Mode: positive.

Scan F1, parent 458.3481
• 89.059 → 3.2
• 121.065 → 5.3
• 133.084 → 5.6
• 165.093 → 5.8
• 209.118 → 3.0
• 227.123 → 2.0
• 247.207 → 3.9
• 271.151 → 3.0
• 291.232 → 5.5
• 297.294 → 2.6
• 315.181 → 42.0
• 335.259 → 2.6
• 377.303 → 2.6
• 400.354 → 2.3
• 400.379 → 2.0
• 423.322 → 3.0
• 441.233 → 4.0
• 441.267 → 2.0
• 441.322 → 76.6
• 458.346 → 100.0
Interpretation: C25H48NO6+; most likely C25H44O6 as [M+NH4]+. No structure assigned. Likely class: Benzene and substituted derivatives. Confidence 0.98. It comes off at 92 s.
Peaks: m/z 121.065 C8H9O+; m/z 315.181 C16H27O6+; m/z 441.322 C25H45O6+ (loss of NH3); m/z 458.346 precursor
Structure candidates for C25H44O6 [M+NH4]+, most likely first: CCCCCCC(C)(C)c1ccc(OCCOCCOCCOCCOCCO)cc1, p=50%; CCCCCCCCCc1ccc(OCCOCCOCCOCCOCCO)cc1, p=6%; CCC(C)CCC(CC)c1ccc(OCCOCCOCCOCCOCCO)cc1, p=4%; CCCCCC(C)(CC)c1ccc(OCCOCCOCCOCCOCCO)cc1, p=4%; other, p=36%

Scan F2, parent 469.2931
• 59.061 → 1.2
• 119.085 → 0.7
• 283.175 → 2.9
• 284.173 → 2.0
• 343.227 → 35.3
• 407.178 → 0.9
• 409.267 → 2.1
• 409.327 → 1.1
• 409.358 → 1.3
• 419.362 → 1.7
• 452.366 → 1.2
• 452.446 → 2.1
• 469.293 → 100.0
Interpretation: The ion is C27H42NaO5+. Another ion of the same compound would help confirm this. Confidence 0.96. It comes off at 140 s.
Peaks: m/z 343.227 C22H31O3+; m/z 469.293 precursor

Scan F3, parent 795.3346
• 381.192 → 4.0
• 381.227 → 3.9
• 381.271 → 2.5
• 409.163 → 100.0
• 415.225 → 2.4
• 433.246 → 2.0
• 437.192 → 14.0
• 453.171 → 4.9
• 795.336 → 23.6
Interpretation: The ion is C44H52NaO12+. Confidence 0.96. It comes off at 33 s.
Peaks: m/z 381.192 C20H29O7+; m/z 795.336 precursor

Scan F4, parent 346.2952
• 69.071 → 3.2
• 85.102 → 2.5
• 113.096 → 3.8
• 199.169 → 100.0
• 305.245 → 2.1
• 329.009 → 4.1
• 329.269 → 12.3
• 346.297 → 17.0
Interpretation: C19H40NO4+; most likely C19H36O4 as [M+NH4]+. No structure assigned. Confidence 0.98. It comes off at 180 s.
Peaks: m/z 199.169 C12H23O2+; m/z 329.269 C19H37O4+ (loss of NH3); m/z 346.297 precursor
Structure candidates for C19H36O4 [M+NH4]+, most likely first: (3-heptanoyloxy-2,2-dimethylpropyl) heptanoate, CCCCCCC(=O)OCC(C)(C)COC(=O)CCCCCC, p=28%; 4-heptanoyloxypentan-2-yl heptanoate, CCCCCCC(=O)OC(C)CC(C)OC(=O)CCCCCC, p=6%; 5-heptanoyloxypentyl heptanoate, CCCCCCC(=O)OCCCCCOC(=O)CCCCCC, p=4%; other, p=62%

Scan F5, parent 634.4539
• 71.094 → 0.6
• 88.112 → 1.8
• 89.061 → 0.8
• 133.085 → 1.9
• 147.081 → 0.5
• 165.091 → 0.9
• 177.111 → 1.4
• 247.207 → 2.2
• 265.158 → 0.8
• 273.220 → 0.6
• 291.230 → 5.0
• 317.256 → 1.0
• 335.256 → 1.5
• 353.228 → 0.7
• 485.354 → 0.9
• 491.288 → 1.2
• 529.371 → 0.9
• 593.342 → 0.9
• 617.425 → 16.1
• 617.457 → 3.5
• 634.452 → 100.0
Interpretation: Nonoxynol-9, CCCCCCCCCc1ccc(OCCOCCOCCOCCOCCOCCOCCOCCOCCO)cc1 or a close isomer (C33H60O10, [M+NH4]+). Likely class: Phenol ethers. Confidence 0.96. It comes off at 83 s.
Peaks: m/z 89.061 C4H9O2+; m/z 133.085 C6H13O3+; m/z 165.091 C10H13O2+; m/z 177.111 C8H17O4+; m/z 247.207 C17H27O+; m/z 265.158 C19H21O+; m/z 291.230 C19H31O2+; m/z 335.256 C21H35O3+; m/z 529.371 C29H53O8+; m/z 617.425 C33H61O10+ (loss of NH3); m/z 634.452 precursor
Structure candidates for C33H60O10 [M+NH4]+, most likely first: Nonoxynol-9, CCCCCCCCCc1ccc(OCCOCCOCCOCCOCCOCCOCCOCCOCCO)cc1, p=44%; CCC(C)CCC(CC)c1ccc(OCCOCCOCCOCCOCCOCCOCCOCCOCCO)cc1, p=7%; CCC(C)CC(C)(CC)c1ccc(OCCOCCOCCOCCOCCOCCOCCOCCOCCO)cc1, p=6%; CCCCCCC(C)(C)c1ccc(OCCOCCOCCOCCOCCOCCOCCOCCOCCO)cc1, p=4%; other, p=39%

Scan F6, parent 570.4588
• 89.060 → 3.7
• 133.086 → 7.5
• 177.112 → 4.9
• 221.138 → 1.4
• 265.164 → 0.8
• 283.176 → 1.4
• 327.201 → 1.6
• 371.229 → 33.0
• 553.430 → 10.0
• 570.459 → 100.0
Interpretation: C29H64NO9+; most likely C29H60O9 as [M+NH4]+. No structure assigned. Likely class: Organooxygen compounds. Confidence 0.96. It comes off at 122 s.
Peaks: m/z 89.060 C4H9O2+; m/z 133.086 C6H13O3+; m/z 177.112 C8H17O4+; m/z 221.138 C10H21O5+; m/z 283.176 C12H27O7+; m/z 327.201 C14H31O8+; m/z 371.229 C16H35O9+; m/z 553.430 C29H61O9+ (loss of NH3); m/z 570.459 precursor
Structure candidates for C29H60O9 [M+NH4]+, most likely first: CCCCCCCCCCCC(C)OCCOCCOCCOCCOCCOCCOCCOCCO, p=23%; CCCCCCCCCCCCCOCCOCCOCCOCCOCCOCCOCCOCCO, p=6%; CCCCCCC(CCCCCC)OCCOCCOCCOCCOCCOCCOCCOCCO (in silico), p=3%; other, p=68%

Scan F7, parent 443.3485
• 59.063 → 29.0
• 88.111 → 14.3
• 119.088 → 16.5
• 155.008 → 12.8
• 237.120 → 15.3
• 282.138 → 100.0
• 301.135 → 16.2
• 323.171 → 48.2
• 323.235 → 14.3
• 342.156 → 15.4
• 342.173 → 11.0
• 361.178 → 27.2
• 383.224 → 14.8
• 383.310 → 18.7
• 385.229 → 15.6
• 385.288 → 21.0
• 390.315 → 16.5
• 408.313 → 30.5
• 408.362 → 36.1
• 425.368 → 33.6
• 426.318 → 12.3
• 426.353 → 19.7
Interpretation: No annotation. It comes off at 88 s.

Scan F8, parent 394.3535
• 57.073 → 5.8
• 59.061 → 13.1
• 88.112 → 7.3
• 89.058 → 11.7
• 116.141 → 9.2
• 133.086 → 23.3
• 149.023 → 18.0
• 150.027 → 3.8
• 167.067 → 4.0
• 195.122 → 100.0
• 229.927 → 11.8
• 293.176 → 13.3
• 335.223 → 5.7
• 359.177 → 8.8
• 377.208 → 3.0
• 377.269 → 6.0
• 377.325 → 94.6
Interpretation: C21H48NO5+; most likely C21H44O5 as [M+NH4]+. No structure assigned. Likely class: Organooxygen compounds. Confidence 0.90. It comes off at 176 s.
Peaks: m/z 195.122 C8H19O5+; m/z 377.325 C21H45O5+ (loss of NH3)
Structure candidates for C21H44O5 [M+NH4]+, most likely first: 2-[2-[2-(2-tridecoxyethoxy)ethoxy]ethoxy]ethanol, CCCCCCCCCCCCCOCCOCCOCCOCCO, p=25%; 2-[2-[2-[2-(11-methyldodecoxy)ethoxy]ethoxy]ethoxy]ethanol, CC(C)CCCCCCCCCCOCCOCCOCCOCCO, p=3%; other, p=72%

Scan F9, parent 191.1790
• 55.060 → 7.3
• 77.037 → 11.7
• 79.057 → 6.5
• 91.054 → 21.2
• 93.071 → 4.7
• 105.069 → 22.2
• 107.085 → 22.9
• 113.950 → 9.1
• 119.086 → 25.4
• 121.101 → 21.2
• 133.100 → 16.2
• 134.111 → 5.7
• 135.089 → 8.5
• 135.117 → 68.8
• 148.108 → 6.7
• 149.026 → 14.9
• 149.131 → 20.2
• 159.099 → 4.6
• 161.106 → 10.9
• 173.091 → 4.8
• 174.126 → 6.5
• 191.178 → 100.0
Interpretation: The ion is C14H23+. Confidence 1.00. It comes off at 49 s.
Peaks: m/z 91.054 C7H7+; m/z 93.071 C7H9+ (loss of C7H14); m/z 105.069 C8H9+ (loss of C6H14); m/z 107.085 C8H11+ (loss of C6H12); m/z 119.086 C9H11+ (loss of C5H12); m/z 121.101 C9H13+ (loss of C5H10); m/z 133.100 C10H13+ (loss of C4H10); m/z 135.117 C10H15+ (loss of C4H8); m/z 191.178 precursor

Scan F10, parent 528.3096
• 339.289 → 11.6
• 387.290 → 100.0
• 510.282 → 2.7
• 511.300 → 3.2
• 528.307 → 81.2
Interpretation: LPE 22:5, C27H46NO7P, [M+H]+; lysophosphatidylethanolamine by its class-specific fragments. The chain is known only by its carbons and double bonds. It comes off at 80 s.
Peaks: m/z 339.289 C21H39O3+; m/z 387.290 C25H39O3+; m/z 528.307 precursor

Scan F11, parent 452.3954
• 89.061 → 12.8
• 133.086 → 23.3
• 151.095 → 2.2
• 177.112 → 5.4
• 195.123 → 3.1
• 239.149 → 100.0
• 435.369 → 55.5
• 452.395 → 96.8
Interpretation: C24H54NO6+; most likely C24H50O6 as [M+NH4]+. No structure assigned. Confidence 0.98. It comes off at 153 s.
Peaks: m/z 239.149 C10H23O6+; m/z 435.369 C24H51O6+ (loss of NH3); m/z 452.395 precursor
Structure candidates for C24H50O6 [M+NH4]+, most likely first: CCCCCCCCCCCCCCOCCOCCOCCOCCOCCO, p=43%; CCCCCCCCCCCCC(C)OCCOCCOCCOCCOCCO (in silico), p=5%; other, p=52%

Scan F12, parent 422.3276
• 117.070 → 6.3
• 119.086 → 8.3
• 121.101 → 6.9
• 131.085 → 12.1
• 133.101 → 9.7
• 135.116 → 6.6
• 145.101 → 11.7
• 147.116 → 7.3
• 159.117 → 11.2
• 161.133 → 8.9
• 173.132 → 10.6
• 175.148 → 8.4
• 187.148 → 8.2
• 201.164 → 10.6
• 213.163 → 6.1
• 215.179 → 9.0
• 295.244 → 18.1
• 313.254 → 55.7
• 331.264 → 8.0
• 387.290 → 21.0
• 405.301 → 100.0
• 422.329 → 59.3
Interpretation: The ion is C25H44NO4+. Likely class: Glycerolipids. Confidence 1.00. It comes off at 138 s.
Peaks: m/z 117.070 C9H9+; m/z 119.086 C9H11+; m/z 121.101 C9H13+; m/z 131.085 C10H11+; m/z 133.101 C10H13+; m/z 135.116 C10H15+; m/z 145.101 C11H13+; m/z 147.116 C11H15+; m/z 159.117 C12H15+; m/z 161.133 C12H17+; m/z 173.132 C13H17+; m/z 175.148 C13H19+; m/z 187.148 C14H19+; m/z 201.164 C15H21+; m/z 213.163 C16H21+; m/z 215.179 C16H23+; m/z 295.244 C22H31+; m/z 313.254 C22H33O+; m/z 331.264 C22H35O2+ (loss of C3H9NO2); m/z 387.290 C25H39O3+ (loss of H2O + NH3); m/z 405.301 C25H41O4+ (loss of NH3); m/z 422.329 precursor

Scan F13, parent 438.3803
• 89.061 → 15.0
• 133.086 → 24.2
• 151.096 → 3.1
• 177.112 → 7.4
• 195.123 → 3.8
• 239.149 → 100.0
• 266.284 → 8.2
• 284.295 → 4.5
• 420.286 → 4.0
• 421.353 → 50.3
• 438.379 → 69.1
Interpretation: C23H52NO6+; most likely C23H48O6 as [M+NH4]+. No structure assigned. Confidence 0.98. It comes off at 125 s.
Peaks: m/z 239.149 C10H23O6+; m/z 421.353 C23H49O6+ (loss of NH3); m/z 438.379 precursor
Structure candidates for C23H48O6 [M+NH4]+, most likely first: 2-[2-[2-[2-(2-tridecoxyethoxy)ethoxy]ethoxy]ethoxy]ethanol, CCCCCCCCCCCCCOCCOCCOCCOCCOCCO, p=20%; CCCCCCCCCCCC(C)OCCOCCOCCOCCOCCO (in silico), p=8%; CC(C)CC(C)CCCC(C)CCOCCOCCOCCOCCOCCO, p=3%; other, p=69%

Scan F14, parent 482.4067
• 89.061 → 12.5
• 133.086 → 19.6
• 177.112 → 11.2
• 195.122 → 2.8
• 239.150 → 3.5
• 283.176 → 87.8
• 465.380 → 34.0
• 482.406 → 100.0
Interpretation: C25H56NO7+; most likely C25H52O7 as [M+NH4]+. No structure assigned. Likely class: Organooxygen compounds. Confidence 0.94. It comes off at 125 s.
Peaks: m/z 283.176 C12H27O7+; m/z 465.380 C25H53O7+ (loss of NH3); m/z 482.406 precursor
Structure candidates for C25H52O7 [M+NH4]+, most likely first: CCCCCCCCCCCCCOCCOCCOCCOCCOCCOCCO, p=22%; CCCCCCCCCCCC(C)OCCOCCOCCOCCOCCOCCO (in silico), p=10%; other, p=68%

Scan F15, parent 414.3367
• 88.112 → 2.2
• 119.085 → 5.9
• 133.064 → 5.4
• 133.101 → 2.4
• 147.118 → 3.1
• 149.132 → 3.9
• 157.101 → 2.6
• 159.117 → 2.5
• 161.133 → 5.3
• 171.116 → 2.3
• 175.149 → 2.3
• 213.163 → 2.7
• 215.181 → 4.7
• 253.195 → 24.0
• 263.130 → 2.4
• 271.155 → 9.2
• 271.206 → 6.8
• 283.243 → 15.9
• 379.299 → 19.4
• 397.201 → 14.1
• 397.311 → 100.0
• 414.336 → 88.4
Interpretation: The ion is C27H44NO2+. Confidence 0.97. It comes off at 85 s.
Peaks: m/z 119.085 C9H11+; m/z 133.064 C9H9O+; m/z 161.133 C12H17+; m/z 215.181 C16H23+; m/z 253.195 C19H25+; m/z 271.206 C19H27O+; m/z 283.243 C21H31+; m/z 379.299 C27H39O+ (loss of H2O + NH3); m/z 397.311 C27H41O2+ (loss of NH3); m/z 414.336 precursor

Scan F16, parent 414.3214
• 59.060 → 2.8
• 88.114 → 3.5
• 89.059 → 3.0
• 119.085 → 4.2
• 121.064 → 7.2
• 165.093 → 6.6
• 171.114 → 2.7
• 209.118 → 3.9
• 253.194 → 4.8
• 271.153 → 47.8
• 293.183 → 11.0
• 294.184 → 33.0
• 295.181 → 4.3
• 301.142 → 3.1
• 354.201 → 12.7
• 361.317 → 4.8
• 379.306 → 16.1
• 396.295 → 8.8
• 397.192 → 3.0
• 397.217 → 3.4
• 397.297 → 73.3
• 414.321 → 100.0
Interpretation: The ion is C23H44NO5+. Confidence 0.98. It comes off at 98 s.
Peaks: m/z 119.085 C9H11+; m/z 121.064 C8H9O+; m/z 209.118 C12H17O3+; m/z 271.153 C14H23O5+; m/z 379.306 C23H41NO3+•; m/z 397.297 C23H41O5+ (loss of NH3); m/z 414.321 precursor

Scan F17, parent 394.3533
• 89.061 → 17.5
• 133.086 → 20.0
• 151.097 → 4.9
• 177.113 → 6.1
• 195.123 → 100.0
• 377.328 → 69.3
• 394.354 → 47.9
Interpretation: C21H48NO5+; most likely C21H44O5 as [M+NH4]+. No structure assigned. Likely class: Organooxygen compounds. Confidence 0.95. It comes off at 130 s.
Peaks: m/z 151.097 C6H15O4+; m/z 195.123 C8H19O5+; m/z 377.328 C21H45O5+ (loss of NH3); m/z 394.354 precursor
Structure candidates for C21H44O5 [M+NH4]+, most likely first: 2-[2-[2-(2-tridecoxyethoxy)ethoxy]ethoxy]ethanol, CCCCCCCCCCCCCOCCOCCOCCOCCO, p=26%; 2-[2-[2-[2-(11-methyldodecoxy)ethoxy]ethoxy]ethoxy]ethanol, CC(C)CCCCCCCCCCOCCOCCOCCOCCO, p=3%; other, p=71%

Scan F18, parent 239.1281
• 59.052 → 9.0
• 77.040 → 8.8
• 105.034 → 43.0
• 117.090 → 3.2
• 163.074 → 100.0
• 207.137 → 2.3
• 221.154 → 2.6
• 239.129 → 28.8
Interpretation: C13H19O4+; most likely C13H18O4 as [M+H]+. No structure assigned. Likely class: Benzene and substituted derivatives. Confidence 0.97. It comes off at 31 s.
Peaks: m/z 105.034 C7H5O+; m/z 163.074 C10H11O2+ (loss of C3H8O2); m/z 239.129 precursor
Structure candidates for C13H18O4 [M+H]+, most likely first: 1-(2-hydroxypropoxy)propan-2-yl benzoate, CC(O)COCC(C)OC(=O)c1ccccc1, p=30%; 3-(3-hydroxypropoxy)propyl benzoate, O=C(OCCCOCCCO)c1ccccc1, p=12%; 2-(2-hydroxypropoxy)propyl benzoate, CC(O)COC(C)COC(=O)c1ccccc1, p=6%; 1-(1-hydroxypropan-2-yloxy)propan-2-yl benzoate, CC(CO)OCC(C)OC(=O)c1ccccc1, p=6%; 2-(1-hydroxypropan-2-yloxy)propyl benzoate, CC(CO)OC(C)COC(=O)c1ccccc1, p=3%; other, p=43%

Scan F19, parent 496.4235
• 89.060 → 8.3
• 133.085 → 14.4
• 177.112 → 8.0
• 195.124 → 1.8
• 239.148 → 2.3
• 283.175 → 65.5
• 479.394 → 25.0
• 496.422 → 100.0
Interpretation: C26H58NO7+; most likely C26H54O7 as [M+NH4]+. No structure assigned. Likely class: Organooxygen compounds. Confidence 0.99. It comes off at 149 s.
Peaks: m/z 283.175 C12H27O7+; m/z 479.394 C26H55O7+ (loss of NH3); m/z 496.422 precursor
Structure candidates for C26H54O7 [M+NH4]+, most likely first: 3,6,9,12,15,18-Hexaoxadotriacontan-1-ol, CCCCCCCCCCCCCCOCCOCCOCCOCCOCCOCCO, p=30%; CCCCCCCCCCCCC(C)OCCOCCOCCOCCOCCOCCO (in silico), p=7%; other, p=63%

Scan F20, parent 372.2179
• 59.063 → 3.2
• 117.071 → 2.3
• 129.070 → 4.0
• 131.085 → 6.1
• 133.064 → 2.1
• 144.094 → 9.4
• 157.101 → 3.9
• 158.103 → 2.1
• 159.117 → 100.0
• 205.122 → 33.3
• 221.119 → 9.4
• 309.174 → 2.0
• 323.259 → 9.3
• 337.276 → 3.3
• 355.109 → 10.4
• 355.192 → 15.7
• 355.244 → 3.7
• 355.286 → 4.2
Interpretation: C22H30NO4+; most likely C22H26O4 as [M+NH4]+. No structure assigned. Confidence 0.90. It comes off at 87 s.
Peaks: m/z 129.070 C10H9+; m/z 131.085 C10H11+; m/z 159.117 C12H15+; m/z 205.122 C13H17O2+; m/z 355.192 C22H27O4+ (loss of NH3)

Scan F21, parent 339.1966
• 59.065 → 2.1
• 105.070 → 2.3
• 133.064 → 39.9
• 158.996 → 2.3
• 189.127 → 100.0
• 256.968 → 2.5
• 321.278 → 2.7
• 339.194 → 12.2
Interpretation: The ion is C22H27O3+. Confidence 0.99. It comes off at 92 s.
Peaks: m/z 133.064 C9H9O+; m/z 189.127 C13H17O+; m/z 339.194 precursor

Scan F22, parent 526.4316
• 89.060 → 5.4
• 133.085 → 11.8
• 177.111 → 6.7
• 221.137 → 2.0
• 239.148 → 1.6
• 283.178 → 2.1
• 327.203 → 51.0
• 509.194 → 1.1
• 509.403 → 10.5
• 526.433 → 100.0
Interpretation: C27H60NO8+; most likely C27H56O8 as [M+NH4]+. No structure assigned. Likely class: Organooxygen compounds. Confidence 0.92. It comes off at 113 s.
Peaks: m/z 327.203 C14H31O8+; m/z 509.403 C27H57O8+ (loss of NH3); m/z 526.433 precursor

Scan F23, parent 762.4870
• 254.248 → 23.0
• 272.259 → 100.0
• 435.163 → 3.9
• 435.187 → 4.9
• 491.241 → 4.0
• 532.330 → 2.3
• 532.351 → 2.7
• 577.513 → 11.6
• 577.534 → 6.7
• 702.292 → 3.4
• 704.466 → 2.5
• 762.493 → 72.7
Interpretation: Unassigned. It comes off at 116 s.

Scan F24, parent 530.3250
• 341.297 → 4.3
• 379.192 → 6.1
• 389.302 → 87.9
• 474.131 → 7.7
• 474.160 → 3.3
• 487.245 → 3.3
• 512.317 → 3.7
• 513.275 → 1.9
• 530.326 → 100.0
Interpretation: Fragments are those of a lysophosphatidylethanolamine. Mass fits LPE 22:4, C27H48NO7P, as [M+H]+. The chain is known only by its carbons and double bonds. It comes off at 111 s.
Peaks: m/z 512.317 C27H47NO6P+ (loss of H2O); m/z 530.326 precursor

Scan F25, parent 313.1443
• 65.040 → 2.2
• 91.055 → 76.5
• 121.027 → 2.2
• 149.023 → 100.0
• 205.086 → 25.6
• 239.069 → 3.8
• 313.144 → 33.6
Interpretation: The ion is C19H21O4+. Likely class: Benzene and substituted derivatives. Confidence 1.00. It comes off at 62 s.
Peaks: m/z 91.055 C7H7+; m/z 149.023 C8H5O3+; m/z 205.086 C12H13O3+; m/z 313.144 precursor

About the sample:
Run type: pooled QC
Method: QTOF positive mode
Data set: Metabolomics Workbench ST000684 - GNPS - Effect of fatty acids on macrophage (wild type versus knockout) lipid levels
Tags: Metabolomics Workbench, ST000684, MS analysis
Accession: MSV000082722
